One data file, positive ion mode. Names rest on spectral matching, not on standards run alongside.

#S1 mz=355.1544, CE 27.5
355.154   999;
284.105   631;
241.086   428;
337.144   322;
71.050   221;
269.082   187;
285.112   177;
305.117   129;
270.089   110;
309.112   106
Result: The ion is C21H23O5+. Estimated probability 0.99.
Peak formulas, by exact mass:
355.154 = C21H23O5+ (precursor)
337.144 = C21H21O4+ (loss of H2O)
309.112 = C19H17O4+ (loss of C2H6O)
305.117 = C20H17O3+ (loss of CH6O2)
285.112 = C17H17O4+ (loss of C4H6O)
284.105 = C17H16O4+•
270.089 = C16H14O4+•
269.082 = C16H13O4+ (loss of C5H10O)
241.086 = C15H13O3+ (loss of C6H10O2)
71.050 = C4H7O+

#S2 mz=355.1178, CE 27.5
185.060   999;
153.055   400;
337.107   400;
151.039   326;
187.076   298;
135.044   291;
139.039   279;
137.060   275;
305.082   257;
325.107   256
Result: The ion is C20H19O6+. Estimated probability 0.99.
Peak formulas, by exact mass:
337.107 = C20H17O5+ (loss of H2O)
325.107 = C19H17O5+ (loss of CH2O)
305.082 = C19H13O4+ (loss of CH6O2)
187.076 = C12H11O2+ (loss of C8H8O4)
185.060 = C12H9O2+ (loss of C8H10O4)
153.055 = C8H9O3+
151.039 = C8H7O3+
139.039 = C7H7O3+
137.060 = C8H9O2+
135.044 = C8H7O2+

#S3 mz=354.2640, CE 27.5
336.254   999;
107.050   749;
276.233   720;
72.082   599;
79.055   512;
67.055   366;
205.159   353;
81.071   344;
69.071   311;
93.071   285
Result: Ion C20H36NO4+, likely [M+H]+ of C20H35NO4; structure open. Estimated probability 0.95.
Peak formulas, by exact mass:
336.254 = C20H34NO3+ (loss of H2O)
276.233 = C18H30NO+ (loss of C2H6O3)
205.159 = C14H21O+ (loss of C6H15NO3)
107.050 = C7H7O+
93.071 = C7H9+
81.071 = C6H9+
79.055 = C6H7+
72.082 = C4H10N+
69.071 = C5H9+
67.055 = C5H7+

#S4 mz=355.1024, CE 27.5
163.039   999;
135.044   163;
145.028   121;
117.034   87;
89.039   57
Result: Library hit: Chlorogenic Acid; C16H18O9; [M+H]+; O=C(C=Cc1ccc(O)c(O)c1)OC1CC(O)(C(=O)O)CC(O)C1O. The spectrum does not separate it from Cryptochlorogenic acid (O=C(C=Cc1ccc(O)c(O)c1)OC1C(O)CC(O)(C(=O)O)CC1O).
Peak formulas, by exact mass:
163.039 = C9H7O3+ (loss of C7H12O6)
145.028 = C9H5O2+
135.044 = C8H7O2+
117.034 = C8H5O+
89.039 = C7H5+

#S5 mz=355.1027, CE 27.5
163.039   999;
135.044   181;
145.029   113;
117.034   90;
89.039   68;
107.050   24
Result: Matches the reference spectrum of Chlorogenic Acid. Formula C16H18O9, ion [M+H]+, structure O=C(C=Cc1ccc(O)c(O)c1)OC1CC(O)(C(=O)O)CC(O)C1O. The isomer Cryptochlorogenic acid (O=C(C=Cc1ccc(O)c(O)c1)OC1C(O)CC(O)(C(=O)O)CC1O) fits about as well. (Organic oxygen compounds > Organooxygen compounds). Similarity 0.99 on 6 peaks.
Peak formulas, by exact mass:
163.039 = C9H7O3+ (loss of C7H12O6)
145.029 = C9H5O2+
135.044 = C8H7O2+
117.034 = C8H5O+
107.050 = C7H7O+
89.039 = C7H5+

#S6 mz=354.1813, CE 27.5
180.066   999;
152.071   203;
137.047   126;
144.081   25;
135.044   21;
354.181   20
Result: Ion C20H24N3O3+, likely [M+H]+ of C20H23N3O3; structure open. Estimated probability 0.85.
Peak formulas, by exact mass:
354.181 = C20H24N3O3+ (precursor)
180.066 = C9H10NO3+ (loss of C11H14N2)
152.071 = C8H10NO2+
137.047 = C7H7NO2+•
Structure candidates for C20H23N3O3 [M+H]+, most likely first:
COc1cn(CC(=O)Nc2cccc3c2ccn3C(C)C)c(C)cc1=O: 27%
other: 73%

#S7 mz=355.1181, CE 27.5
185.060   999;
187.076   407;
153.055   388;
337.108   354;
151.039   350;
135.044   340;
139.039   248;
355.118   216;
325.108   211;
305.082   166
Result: The ion is C20H19O6+. Estimated probability 0.99.
Peak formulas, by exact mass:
355.118 = C20H19O6+ (precursor)
337.108 = C20H17O5+ (loss of H2O)
325.108 = C19H17O5+ (loss of CH2O)
305.082 = C19H13O4+ (loss of CH6O2)
187.076 = C12H11O2+ (loss of C8H8O4)
185.060 = C12H9O2+ (loss of C8H10O4)
153.055 = C8H9O3+
151.039 = C8H7O3+
139.039 = C7H7O3+
135.044 = C8H7O2+

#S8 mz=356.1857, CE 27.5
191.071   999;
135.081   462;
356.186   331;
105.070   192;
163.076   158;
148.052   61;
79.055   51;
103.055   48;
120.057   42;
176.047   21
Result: The ion is C21H26NO4+. Class: Cinnamic acids and derivatives. Estimated probability 1.00.
Peak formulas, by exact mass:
356.186 = C21H26NO4+ (precursor)
191.071 = C11H11O3+ (loss of C10H15NO)
163.076 = C10H11O2+ (loss of C11H15NO2)
135.081 = C9H11O+
105.070 = C8H9+
103.055 = C8H7+
79.055 = C6H7+

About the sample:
Species named by the depositors: Zanthoxylum armatum
Mass spectrometer: Q Exactive
Project: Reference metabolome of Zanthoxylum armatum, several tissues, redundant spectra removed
